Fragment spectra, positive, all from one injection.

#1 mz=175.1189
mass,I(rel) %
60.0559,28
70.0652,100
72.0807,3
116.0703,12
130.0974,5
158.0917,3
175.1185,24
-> Putatively Arginine (C6H14N4O2, [M+H]+): C(N)(CCCNC(=N)N)C(=O)O. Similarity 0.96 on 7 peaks. Retention time: 20.1 min.
Peak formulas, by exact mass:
- 70.0652 C4H8N+
- 72.0807 C4H10N+
- 116.0703 C5H10NO2+ (CH5N3 lost)
- 130.0974 C5H12N3O+ (CH3NO lost)
- 158.0917 C6H12N3O2+ (NH3 lost)
- 175.1185 precursor

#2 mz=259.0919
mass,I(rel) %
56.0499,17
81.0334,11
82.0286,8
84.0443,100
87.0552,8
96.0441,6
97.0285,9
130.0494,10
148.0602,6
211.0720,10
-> Composition C10H15N2O6+; not identified further. Likely class: Carboxylic acids and derivatives. Retention time: 16.4 min.
Peak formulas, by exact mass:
- 56.0499 C3H6N+
- 81.0334 C5H5O+
- 82.0286 C4H4NO+
- 84.0443 C4H6NO+
- 87.0552 C3H7N2O+
- 96.0441 C5H6NO+
- 97.0285 C5H5O2+
- 130.0494 C5H8NO3+
- 148.0602 C5H10NO4+
- 211.0720 C9H11N2O4+ (CH4O2 lost)

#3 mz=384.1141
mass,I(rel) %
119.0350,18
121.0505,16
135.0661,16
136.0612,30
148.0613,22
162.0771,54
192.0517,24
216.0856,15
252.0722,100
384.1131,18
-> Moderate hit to S-N6-succinyladenosine, O=C(O)CC(Nc1ncnc2c1ncn2C1OC(CO)C(O)C1O)C(=O)O; C14H17N5O8 as [M+H]+. The formula is firmer than the structure. (Purine nucleosides). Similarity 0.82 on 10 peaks. Retention time: 16.6 min.
Peak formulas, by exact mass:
- 119.0350 C5H3N4+
- 121.0505 C5H5N4+
- 135.0661 C6H7N4+
- 148.0613 C6H6N5+
- 162.0771 C7H8N5+
- 192.0517 C7H6N5O2+
- 252.0722 C9H10N5O4+
- 384.1131 precursor

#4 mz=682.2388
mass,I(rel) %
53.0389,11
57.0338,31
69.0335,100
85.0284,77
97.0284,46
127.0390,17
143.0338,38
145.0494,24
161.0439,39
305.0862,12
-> C24H44NO21+; most likely C24H40O21 as [M+NH4]+. No structure assigned. Likely class: Organooxygen compounds. Retention time: 17.0 min.
Peak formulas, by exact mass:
- 53.0389 C4H5+
- 57.0338 C3H5O+
- 69.0335 C4H5O+
- 85.0284 C4H5O2+
- 97.0284 C5H5O2+
- 127.0390 C6H7O3+
- 143.0338 C6H7O4+
- 145.0494 C6H9O4+
- 161.0439 C6H9O5+
- 305.0862 C12H17O9+

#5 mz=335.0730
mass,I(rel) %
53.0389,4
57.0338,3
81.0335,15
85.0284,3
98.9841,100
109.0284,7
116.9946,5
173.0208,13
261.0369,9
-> C9H20O11P+; most likely C9H19O11P as [M+H]+. No structure assigned. Likely class: Glycerophospholipids. Retention time: 17.2 min.
Peak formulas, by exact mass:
- 53.0389 C4H5+
- 81.0335 C5H5O+
- 98.9841 H4O4P+
- 109.0284 C6H5O2+
- 173.0208 C3H10O6P+
- 261.0369 C6H14O9P+ (C3H6O2 lost)
Structure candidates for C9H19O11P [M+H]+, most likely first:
- Glycerylphosphoinositol, O=P(O)(OCC(O)CO)OC1C(O)C(O)C(O)C(O)C1O 0.39
- O=P(O)(OCC(O)CO)OC1OC(CO)C(O)C(O)C1O 0.04
- O=P(O)(OC(CO)CO)OC1C(O)C(O)C(O)C(O)C1O (in silico) 0.03
- other 0.54

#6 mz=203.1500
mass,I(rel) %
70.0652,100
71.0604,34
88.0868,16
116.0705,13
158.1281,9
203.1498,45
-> Symmetric dimethylarginine, CN=C(NC)NCCCC(N)C(=O)O; C8H18N4O2, [M+H]+. No standard was run. Likely class: Carboxylic acids and derivatives. Retention time: 18.6 min.
Peak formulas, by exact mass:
- 70.0652 C4H8N+
- 71.0604 C3H7N2+
- 88.0868 C3H10N3+
- 116.0705 C5H10NO2+ (C3H9N3 lost)
- 158.1281 C7H16N3O+ (CH3NO lost)
- 203.1498 precursor
Structure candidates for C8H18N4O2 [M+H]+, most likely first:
- Symmetric dimethylarginine, CN=C(NC)NCCCC(N)C(=O)O 0.93
- other 0.07

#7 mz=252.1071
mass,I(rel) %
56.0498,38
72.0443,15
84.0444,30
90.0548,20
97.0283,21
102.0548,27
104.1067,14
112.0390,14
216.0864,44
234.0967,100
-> Composition C9H18NO7+; not identified further. Another ion of the same compound would help confirm this. Retention time: 16.5 min.
Peak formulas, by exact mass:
- 56.0498 C3H6N+
- 72.0443 C3H6NO+
- 84.0444 C4H6NO+
- 90.0548 C3H8NO2+
- 97.0283 C5H5O2+
- 102.0548 C4H8NO2+
- 104.1067 C5H14NO+
- 112.0390 C5H6NO2+
- 216.0864 C9H14NO5+ (2 H2O lost)
- 234.0967 C9H16NO6+ (H2O lost)

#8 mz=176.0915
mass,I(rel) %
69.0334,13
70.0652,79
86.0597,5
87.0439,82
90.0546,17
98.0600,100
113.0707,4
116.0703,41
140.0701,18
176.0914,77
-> Composition C7H14NO4+; not identified further. Likely class: Carboxylic acids and derivatives. Retention time: 16.3 min.
Peak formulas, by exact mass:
- 69.0334 C4H5O+
- 70.0652 C4H8N+
- 86.0597 C4H8NO+ (C3H6O3 lost)
- 87.0439 C4H7O2+ (C3H7NO2 lost)
- 90.0546 C3H8NO2+ (C4H6O2 lost)
- 98.0600 C5H8NO+ (C2H6O3 lost)
- 116.0703 C5H10NO2+ (C2H4O2 lost)
- 140.0701 C7H10NO2+ (2 H2O lost)
- 176.0914 precursor

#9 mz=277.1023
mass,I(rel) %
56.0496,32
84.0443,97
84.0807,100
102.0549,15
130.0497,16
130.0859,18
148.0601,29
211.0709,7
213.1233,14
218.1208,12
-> C10H17N2O7+; most likely C10H16N2O7 as [M+H]+. No structure assigned. Likely class: Carboxylic acids and derivatives. Retention time: 17.6 min.
Peak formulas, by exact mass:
- 56.0496 C3H6N+
- 84.0443 C4H6NO+
- 84.0807 C5H10N+
- 102.0549 C4H8NO2+
- 130.0497 C5H8NO3+
- 130.0859 C6H12NO2+
- 148.0601 C5H10NO4+
- 211.0709 C9H11N2O4+ (CH6O3 lost)
Structure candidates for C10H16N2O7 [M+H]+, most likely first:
- Glu-glu, NC(CCC(=O)O)C(=O)NC(CCC(=O)O)C(=O)O 0.24
- .gamma.-Glutamyl-L-glutamic Acid, NC(CCC(=O)NC(CCC(=O)O)C(=O)O)C(=O)O 0.11
- other 0.65

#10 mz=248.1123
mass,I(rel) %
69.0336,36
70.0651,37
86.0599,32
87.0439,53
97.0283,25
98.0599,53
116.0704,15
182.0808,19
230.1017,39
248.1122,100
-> Composition C10H18NO6+; not identified further. Likely class: Carboxylic acids and derivatives. Retention time: 16.5 min.
Peak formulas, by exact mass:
- 69.0336 C4H5O+
- 70.0651 C4H8N+
- 86.0599 C4H8NO+
- 87.0439 C4H7O2+
- 97.0283 C5H5O2+
- 98.0599 C5H8NO+
- 116.0704 C5H10NO2+
- 182.0808 C9H12NO3+ (CH6O3 lost)
- 230.1017 C10H16NO5+ (H2O lost)
- 248.1122 precursor

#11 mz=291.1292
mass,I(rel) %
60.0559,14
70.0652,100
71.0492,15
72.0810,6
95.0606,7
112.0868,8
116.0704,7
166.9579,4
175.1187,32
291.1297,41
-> C10H19N4O6+; most likely C10H18N4O6 as [M+H]+. No structure assigned. Likely class: Carboxylic acids and derivatives. Retention time: 16.8 min.
Peak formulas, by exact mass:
- 70.0652 C4H8N+
- 71.0492 C4H7O+
- 72.0810 C4H10N+
- 95.0606 C5H7N2+
- 112.0868 C5H10N3+
- 116.0704 C5H10NO2+
- 175.1187 C6H15N4O2+
- 291.1297 precursor

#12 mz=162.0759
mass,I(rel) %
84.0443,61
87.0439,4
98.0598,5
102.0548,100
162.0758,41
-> Composition C6H12NO4+; not identified further. Likely class: Carboxylic acids and derivatives. Retention time: 16.3 min.
Peak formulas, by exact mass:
- 84.0443 C4H6NO+ (C2H6O3 lost)
- 98.0598 C5H8NO+ (CH2O2 + H2O lost)
- 102.0548 C4H8NO2+ (C2H4O2 lost)
- 162.0758 precursor

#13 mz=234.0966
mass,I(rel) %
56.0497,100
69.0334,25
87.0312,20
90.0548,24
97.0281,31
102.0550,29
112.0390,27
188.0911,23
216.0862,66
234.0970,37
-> Composition C9H16NO6+; not identified further. Likely class: Carboxylic acids and derivatives. Retention time: 17.7 min.
Peak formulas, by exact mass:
- 56.0497 C3H6N+
- 69.0334 C4H5O+
- 90.0548 C3H8NO2+
- 97.0281 C5H5O2+
- 102.0550 C4H8NO2+
- 112.0390 C5H6NO2+
- 188.0911 C8H14NO4+ (CH2O2 lost)
- 216.0862 C9H14NO5+ (H2O lost)
- 234.0970 precursor

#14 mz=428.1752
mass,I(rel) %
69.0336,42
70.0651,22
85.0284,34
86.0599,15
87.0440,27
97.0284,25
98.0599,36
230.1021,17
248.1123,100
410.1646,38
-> Composition C16H30NO12+; not identified further. Retention time: 18.0 min.
Peak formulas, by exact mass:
- 69.0336 C4H5O+
- 70.0651 C4H8N+
- 85.0284 C4H5O2+
- 86.0599 C4H8NO+
- 87.0440 C4H7O2+
- 97.0284 C5H5O2+
- 98.0599 C5H8NO+
- 230.1021 C10H16NO5+
- 248.1123 C10H18NO6+
- 410.1646 C16H28NO11+ (H2O lost)

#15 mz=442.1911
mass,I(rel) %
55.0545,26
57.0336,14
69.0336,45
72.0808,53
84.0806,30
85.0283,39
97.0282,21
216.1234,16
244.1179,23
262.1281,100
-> Composition C17H32NO12+; not identified further. Retention time: 16.3 min.
Peak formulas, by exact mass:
- 55.0545 C4H7+
- 57.0336 C3H5O+
- 69.0336 C4H5O+
- 72.0808 C4H10N+
- 84.0806 C5H10N+
- 85.0283 C4H5O2+
- 97.0282 C5H5O2+
- 216.1234 C10H18NO4+
- 244.1179 C11H18NO5+
- 262.1281 C11H20NO6+

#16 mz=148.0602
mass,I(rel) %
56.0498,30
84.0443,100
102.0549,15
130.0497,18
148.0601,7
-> glutamic acid, NC(CCC(=O)O)C(=O)O; C5H9NO4, [M+H]+. No standard was run. Likely class: Carboxylic acids and derivatives. Retention time: 16.4 min.
Peak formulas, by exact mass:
- 56.0498 C3H6N+ (C2H4O4 lost)
- 84.0443 C4H6NO+ (CH2O2 + H2O lost)
- 102.0549 C4H8NO2+ (CH2O2 lost)
- 130.0497 C5H8NO3+ (H2O lost)
- 148.0601 precursor
Structure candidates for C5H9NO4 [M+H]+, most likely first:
- glutamic acid, NC(CCC(=O)O)C(=O)O 0.92
- other 0.08

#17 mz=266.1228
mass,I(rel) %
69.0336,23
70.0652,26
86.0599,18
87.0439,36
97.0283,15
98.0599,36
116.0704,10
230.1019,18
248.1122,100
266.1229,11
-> C10H20NO7+; most likely C10H19NO7 as [M+H]+. No structure assigned. Retention time: 16.4 min.
Peak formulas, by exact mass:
- 69.0336 C4H5O+
- 70.0652 C4H8N+
- 86.0599 C4H8NO+
- 87.0439 C4H7O2+
- 97.0283 C5H5O2+
- 98.0599 C5H8NO+
- 116.0704 C5H10NO2+
- 230.1019 C10H16NO5+ (2 H2O lost)
- 248.1122 C10H18NO6+ (H2O lost)
- 266.1229 precursor
Structure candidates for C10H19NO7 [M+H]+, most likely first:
- 1-[(3-carboxypropyl)amino]-1-deoxy-fructofuranose, O=C(O)CCCNCC1(O)OC(CO)C(O)C1O 0.30
- O=C(O)CCCNCC1(O)OCC(O)C(O)C1O 0.09
- O=C(O)CCCNC1C(O)OC(CO)C(O)C1O 0.06
- O=C(O)CCCNCC(=O)C(O)C(O)C(O)CO 0.04
- O=C(O)CCCNCC1OC(O)(CO)C(O)C1O 0.03
- other 0.48

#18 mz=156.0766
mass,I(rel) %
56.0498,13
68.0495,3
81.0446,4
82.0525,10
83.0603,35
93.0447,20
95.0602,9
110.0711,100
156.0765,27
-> Putatively histidine (C6H9N3O2, [M+H]+): NC(Cc1c[nH]cn1)C(=O)O Stereochemistry is not determined. (Organic acids and derivatives / Carboxylic acids and derivatives). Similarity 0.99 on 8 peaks. Retention time: 16.7 min.
Peak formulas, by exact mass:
- 56.0498 C3H6N+
- 68.0495 C4H6N+ (C2H4N2O2 lost)
- 81.0446 C4H5N2+ (C2H5NO2 lost)
- 83.0603 C4H7N2+ (C2H3NO2 lost)
- 93.0447 C5H5N2+ (CH5NO2 lost)
- 95.0602 C5H7N2+ (CH3NO2 lost)
- 110.0711 C5H8N3+ histidine immonium
- 156.0765 precursor

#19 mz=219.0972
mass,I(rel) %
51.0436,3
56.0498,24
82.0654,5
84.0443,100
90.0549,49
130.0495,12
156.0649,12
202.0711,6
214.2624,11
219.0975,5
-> Level 2: Gamma-Glutamylalanine | C8H14N2O5 | [M+H]+ | CC(NC(=O)CCC(N)C(=O)O)C(=O)O A positional isomer or stereoisomer could give the same spectrum. Belongs to Organic acids and derivatives / Carboxylic acids and derivatives. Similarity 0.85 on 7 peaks. Retention time: 16.7 min.
Peak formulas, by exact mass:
- 56.0498 C3H6N+
- 82.0654 C5H8N+
- 84.0443 C4H6NO+
- 90.0549 C3H8NO2+
- 130.0495 C5H8NO3+ (C3H7NO2 lost)
- 156.0649 C7H10NO3+ (CH5NO2 lost)
- 202.0711 C8H12NO5+ (NH3 lost)
- 219.0975 precursor

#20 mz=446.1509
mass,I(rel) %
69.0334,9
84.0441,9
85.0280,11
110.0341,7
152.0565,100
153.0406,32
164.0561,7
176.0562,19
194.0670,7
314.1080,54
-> C16H24N5O10+; most likely C16H23N5O10 as [M+H]+. No structure assigned. Retention time: 16.6 min.
Peak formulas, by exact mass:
- 69.0334 C4H5O+
- 84.0441 C4H6NO+
- 85.0280 C4H5O2+
- 110.0341 C4H4N3O+
- 152.0565 C5H6N5O+
- 153.0406 C5H5N4O2+
- 176.0562 C7H6N5O+
- 194.0670 C7H8N5O2+
- 314.1080 C10H20NO10+
Structure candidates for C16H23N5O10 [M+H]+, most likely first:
- O=c1[nH]c(NC2OC(CO)C(O)C(O)C2O)nc2c1ncn2C1OC(CO)C(O)C1O 0.14
- other 0.86

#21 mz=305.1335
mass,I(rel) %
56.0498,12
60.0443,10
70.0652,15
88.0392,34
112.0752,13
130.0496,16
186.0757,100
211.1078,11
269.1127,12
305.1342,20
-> C12H21N2O7+; most likely C12H20N2O7 as [M+H]+. No structure assigned. Likely class: Carboxylic acids and derivatives. Retention time: 16.5 min.
Peak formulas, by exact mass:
- 56.0498 C3H6N+
- 60.0443 C2H6NO+
- 70.0652 C4H8N+
- 88.0392 C3H6NO2+
- 112.0752 C6H10NO+
- 130.0496 C5H8NO3+
- 186.0757 C8H12NO4+
- 211.1078 C10H15N2O3+ (C2H6O4 lost)
- 269.1127 C12H17N2O5+ (2 H2O lost)
- 305.1342 precursor

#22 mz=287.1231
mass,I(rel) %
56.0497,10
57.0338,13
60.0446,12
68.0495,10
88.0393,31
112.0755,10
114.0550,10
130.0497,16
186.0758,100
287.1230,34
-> Composition C12H19N2O6+; not identified further. Retention time: 16.3 min.
Peak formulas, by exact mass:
- 56.0497 C3H6N+
- 57.0338 C3H5O+
- 60.0446 C2H6NO+
- 68.0495 C4H6N+
- 88.0393 C3H6NO2+
- 112.0755 C6H10NO+
- 114.0550 C5H8NO2+
- 130.0497 C5H8NO3+
- 186.0758 C8H12NO4+
- 287.1230 precursor
Structure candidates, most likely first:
- Deoxymugineic acid (DMA), O=C(O)C(O)CCNC(CCN1CCC1C(=O)O)C(=O)O as [M+H-H2O]+ 0.20
- O=C(O)C1CCN1CCC(C(=O)O)N1CCC1C(=O)O as [M+H]+ (in silico) 0.15
- other 0.65

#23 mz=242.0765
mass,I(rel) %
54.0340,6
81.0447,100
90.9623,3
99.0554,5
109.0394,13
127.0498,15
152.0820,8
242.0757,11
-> C9H12N3O5+; most likely C9H11N3O5 as [M+H]+. No structure assigned. Likely class: Carboxylic acids and derivatives. Retention time: 16.6 min.
Peak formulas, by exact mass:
- 54.0340 C3H4N+
- 81.0447 C4H5N2+
- 99.0554 C4H7N2O+
- 109.0394 C5H5N2O+
- 127.0498 C5H7N2O2+
- 152.0820 C7H10N3O+ (C2H2O4 lost)
- 242.0757 precursor

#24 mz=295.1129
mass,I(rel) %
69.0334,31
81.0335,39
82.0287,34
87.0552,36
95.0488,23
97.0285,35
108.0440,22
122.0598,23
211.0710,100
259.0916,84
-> C10H19N2O8+; most likely C10H18N2O8 as [M+H]+. No structure assigned. Retention time: 16.6 min.
Peak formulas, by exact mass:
- 69.0334 C4H5O+
- 81.0335 C5H5O+
- 82.0287 C4H4NO+
- 87.0552 C3H7N2O+
- 95.0488 C6H7O+
- 97.0285 C5H5O2+
- 108.0440 C6H6NO+
- 122.0598 C7H8NO+
- 211.0710 C9H11N2O4+ (CH8O4 lost)
- 259.0916 C10H15N2O6+ (2 H2O lost)
Structure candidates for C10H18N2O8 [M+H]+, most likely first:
- Fructose-asparagine, NC(=O)CC(NCC(=O)C(O)C(O)C(O)CO)C(=O)O 0.11
- NC(=O)CC(N)C(=O)OC(C=O)C(O)C(O)C(O)CO 0.08
- other 0.81

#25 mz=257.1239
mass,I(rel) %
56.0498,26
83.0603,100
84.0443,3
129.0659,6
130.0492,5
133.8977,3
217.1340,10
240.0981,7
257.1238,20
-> C10H17N4O4+; most likely C10H16N4O4 as [M+H]+. No structure assigned. Likely class: Carboxylic acids and derivatives. Retention time: 16.6 min.
Peak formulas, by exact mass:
- 56.0498 C3H6N+
- 83.0603 C4H7N2+
- 129.0659 C5H9N2O2+
- 130.0492 C5H8NO3+
- 240.0981 C10H14N3O4+ (NH3 lost)
- 257.1238 precursor
Structure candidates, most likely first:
- NC(=O)CCC(NC(=O)C1CCC(N)=N1)C(=O)O as [M+H]+ (in silico) 0.14
- H-Gln-Gln-OH, NC(=O)CCC(N)C(=O)NC(CCC(N)=O)C(=O)O as [M+H-H2O]+ 0.05
- other 0.81

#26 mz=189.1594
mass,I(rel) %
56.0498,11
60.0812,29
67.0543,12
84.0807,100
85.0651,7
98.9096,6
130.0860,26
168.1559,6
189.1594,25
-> Nepsilon,nepsilon,nepsilon-trimethyllysine, C9H20N2O2, [M+H]+, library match (level 2). SMILES C[N+](C)(C)CCCCC(N)C(=O)[O-] No standard was run, so an isomer is possible. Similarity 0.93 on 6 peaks. Retention time: 20.4 min.
Peak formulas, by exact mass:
- 56.0498 C3H6N+
- 60.0812 C3H10N+ protonated trimethylamine
- 67.0543 C5H7+
- 84.0807 C5H10N+
- 85.0651 C5H9O+
- 130.0860 C6H12NO2+ (C3H9N lost)
- 189.1594 precursor

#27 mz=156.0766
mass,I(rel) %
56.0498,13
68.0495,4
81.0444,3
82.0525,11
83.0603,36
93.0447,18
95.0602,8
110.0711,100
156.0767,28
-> Neutral formula C6H9N3O2 ([M+H]+); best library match histidine, SMILES NC(Cc1c[nH]cn1)C(=O)O. Class: Organic acids and derivatives > Carboxylic acids and derivatives. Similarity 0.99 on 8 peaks. Retention time: 17.3 min.
Peak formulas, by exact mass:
- 56.0498 C3H6N+
- 68.0495 C4H6N+ (C2H4N2O2 lost)
- 81.0444 C4H5N2+ (C2H5NO2 lost)
- 83.0603 C4H7N2+ (C2H3NO2 lost)
- 93.0447 C5H5N2+ (CH5NO2 lost)
- 95.0602 C5H7N2+ (CH3NO2 lost)
- 110.0711 C5H8N3+ histidine immonium
- 156.0767 precursor

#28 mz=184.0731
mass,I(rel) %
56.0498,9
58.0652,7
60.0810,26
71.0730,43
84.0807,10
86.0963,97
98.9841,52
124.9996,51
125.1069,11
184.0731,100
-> Composition C5H15NO4P+; not identified further. Retention time: 18.2 min.
Peak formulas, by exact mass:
- 56.0498 C3H6N+
- 58.0652 C3H8N+
- 60.0810 C3H10N+
- 84.0807 C5H10N+ (H5O4P lost)
- 86.0963 C5H12N+ (H3PO4 lost)
- 98.9841 H4O4P+ (C5H11N lost)
- 124.9996 C2H6O4P+ (C3H9N lost)
- 184.0731 precursor

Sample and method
Instrument: Q Exactive
Method: positive mode, MS2
Run type: pooled QC
Title: "BeerOmics" Cold Spring Harbor metabolomics course
